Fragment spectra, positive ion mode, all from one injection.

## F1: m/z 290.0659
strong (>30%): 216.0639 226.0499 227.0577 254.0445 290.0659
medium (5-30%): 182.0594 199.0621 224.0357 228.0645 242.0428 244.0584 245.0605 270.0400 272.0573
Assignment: The ion is C14H12NO6+. Retention 3.4 min.
Ranked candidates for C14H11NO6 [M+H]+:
- Dianthramine, O=C(O)c1ccc(O)cc1Nc1cc(O)ccc1C(=O)O: 26%
- Incarxanthone D, O=C1NC2Cc3oc4cccc(O)c4c(=O)c3C1(O)C2O: 13%
- CC1C2=C(NC(=O)C1O)C(=O)c1c(O)ccc(O)c1C2=O (in silico): 3%
- not listed: 58%
Peak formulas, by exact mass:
- 290.0659 precursor
- 254.0445 C14H8NO4+ loss of 2 H2O
- 228.0645 C13H10NO3+ loss of CH2O3
- 227.0577 C13H9NO3+•
- 226.0499 C13H8NO3+ loss of CH2O2 + H2O
- 199.0621 C12H9NO2+•
- 182.0594 C12H8NO+

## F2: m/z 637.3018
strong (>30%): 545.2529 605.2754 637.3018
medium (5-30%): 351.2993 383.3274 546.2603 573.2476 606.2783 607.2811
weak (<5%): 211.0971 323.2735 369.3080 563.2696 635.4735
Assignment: C37H41N4O6+; most likely C37H40N4O6 as [M+H]+. No structure assigned. Class: Tetrapyrroles and derivatives. Retention 9.1 min.
Ranked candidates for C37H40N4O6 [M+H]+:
- C=Cc1c(C)c2cc3[nH]c(cc4nc(c(CC(=O)OC)c5nc(cc1[nH]2)C(C)=C5C(=O)OC)C(CCC(=O)OC)C4C)c(C)c3C=C: 33%
- C=Cc1cc2cc3[nH]c(cc4nc(cc5nc(cc1[nH]2)C(C)=C5CCC(=O)OC)C(CCC(=O)OC)=C4C)c(C)c3CCC(=O)OC: 3%
- not listed: 64%
Peak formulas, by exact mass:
- 637.3018 precursor
- 605.2754 C36H37N4O5+ loss of CH4O
- 573.2476 C35H33N4O4+ loss of C2H8O2
- 546.2603 C31H36N3O6+ loss of C6H5N
- 545.2529 C34H33N4O3+ loss of C3H8O3

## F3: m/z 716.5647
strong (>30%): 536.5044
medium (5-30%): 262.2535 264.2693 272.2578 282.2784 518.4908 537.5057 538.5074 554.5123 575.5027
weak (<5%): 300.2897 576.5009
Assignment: C40H78NO9+; most likely C40H77NO9 as [M+H]+. No structure assigned. Class: Sphingolipids. Retention 9.6 min.
Peak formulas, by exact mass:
- 575.5027 C37H67O4+
- 554.5123 C34H68NO4+
- 536.5044 C34H66NO3+
- 518.4908 C34H64NO2+
- 300.2897 C18H38NO2+
- 282.2784 C18H36NO+
- 272.2578 C16H34NO2+
- 264.2693 C18H34N+
- 262.2535 C18H32N+

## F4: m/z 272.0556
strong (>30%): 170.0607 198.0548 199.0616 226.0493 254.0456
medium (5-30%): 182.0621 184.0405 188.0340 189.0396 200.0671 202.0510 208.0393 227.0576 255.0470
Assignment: The ion is C14H10NO5+. Retention 3.1 min.
Peak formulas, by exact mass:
- 254.0456 C14H8NO4+ loss of H2O
- 227.0576 C13H9NO3+•
- 226.0493 C13H8NO3+ loss of CH2O2
- 199.0616 C12H9NO2+•
- 198.0548 C12H8NO2+ loss of C2H2O3
- 188.0340 C10H6NO3+ loss of C4H4O2
- 170.0607 C11H8NO+

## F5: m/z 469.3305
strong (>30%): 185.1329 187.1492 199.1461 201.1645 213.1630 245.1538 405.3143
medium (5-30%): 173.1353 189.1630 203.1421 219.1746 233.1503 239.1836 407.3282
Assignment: The ion is C30H45O4+. Retention 4.8 min.
Peak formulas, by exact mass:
- 405.3143 C29H41O+ loss of CH2O2 + H2O
- 245.1538 C16H21O2+
- 219.1746 C15H23O+
- 213.1630 C16H21+
- 203.1421 C14H19O+
- 201.1645 C15H21+
- 189.1630 C14H21+
- 185.1329 C14H17+

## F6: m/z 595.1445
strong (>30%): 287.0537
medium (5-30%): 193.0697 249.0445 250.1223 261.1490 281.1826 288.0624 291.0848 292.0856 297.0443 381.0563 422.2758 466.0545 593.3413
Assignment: The ion is C30H27O13+. Class: Flavonoids. Retention 4.1 min.
Peak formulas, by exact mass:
- 297.0443 C9H13O11+
- 291.0848 C15H15O6+
- 288.0624 C15H12O6+•
- 287.0537 C15H11O6+
- 249.0445 C5H13O11+
- 193.0697 C7H13O6+

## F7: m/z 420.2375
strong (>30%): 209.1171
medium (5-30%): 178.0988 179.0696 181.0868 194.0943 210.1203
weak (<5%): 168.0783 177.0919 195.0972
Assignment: C23H34NO6+; most likely C23H30O6 as [M+NH4]+. No structure assigned. Class: Benzene and substituted derivatives. Retention 6.7 min.
Ranked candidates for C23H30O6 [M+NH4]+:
- C=CCc1cc(OC)c(OC(C)Cc2cc(OC)c(OC)c(OC)c2)c(OC)c1: 22%
- CC=Cc1cc(OC)c(OC(C)Cc2ccc(OC)c(OC)c2OC)c(OC)c1: 4%
- C=CCOc1c(OC)cc(C(C)Cc2cc(OC)c(OC)c(OC)c2)cc1OC: 3%
- not listed: 71%
Peak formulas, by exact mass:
- 209.1171 C12H17O3+
- 194.0943 C11H14O3+•
- 179.0696 C10H11O3+
- 178.0988 C11H14O2+•

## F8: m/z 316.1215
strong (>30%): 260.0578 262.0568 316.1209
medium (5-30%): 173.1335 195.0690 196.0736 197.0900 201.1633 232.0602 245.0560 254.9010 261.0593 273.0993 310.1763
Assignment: Best structure, with high confidence: Bumetrizole, Cc1cc(-n2nc3ccc(Cl)cc3n2)c(O)c(C(C)(C)C)c1 (C17H18ClN3O, [M+H]+). Retention 9.1 min.
Ranked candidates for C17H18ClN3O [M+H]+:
- Bumetrizole, Cc1cc(-n2nc3ccc(Cl)cc3n2)c(O)c(C(C)(C)C)c1: 100%
- not listed: 0%
Peak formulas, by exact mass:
- 316.1209 precursor
- 260.0578 C13H11ClN3O+ loss of C4H8
- 195.0690 C10H12ClN2+

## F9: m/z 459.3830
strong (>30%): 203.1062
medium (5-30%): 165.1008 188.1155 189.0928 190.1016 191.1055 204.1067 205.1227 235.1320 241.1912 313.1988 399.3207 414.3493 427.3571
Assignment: The ion is C30H51O3+. Retention 9.9 min.
Peak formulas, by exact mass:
- 427.3571 C29H47O2+ loss of CH4O
- 235.1320 C14H19O3+
- 205.1227 C13H17O2+
- 203.1062 C13H15O2+
- 191.1055 C12H15O2+

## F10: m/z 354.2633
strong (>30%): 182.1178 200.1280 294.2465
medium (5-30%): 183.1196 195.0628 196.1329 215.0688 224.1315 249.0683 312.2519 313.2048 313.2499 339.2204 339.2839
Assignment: The ion is C20H36NO4+. Retention 6.6 min.
Peak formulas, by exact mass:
- 312.2519 C18H34NO3+ loss of C2H2O
- 200.1280 C10H18NO3+
- 196.1329 C11H18NO2+
- 182.1178 C10H16NO2+

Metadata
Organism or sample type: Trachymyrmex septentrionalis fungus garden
Instrument: maXis
Study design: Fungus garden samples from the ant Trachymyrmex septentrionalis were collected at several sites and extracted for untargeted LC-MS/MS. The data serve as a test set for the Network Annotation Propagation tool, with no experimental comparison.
Material: fungus garden
Method: C18 reversed phase, ESI, maXis Q-TOF
Extract: dichloromethane/methanol
Study: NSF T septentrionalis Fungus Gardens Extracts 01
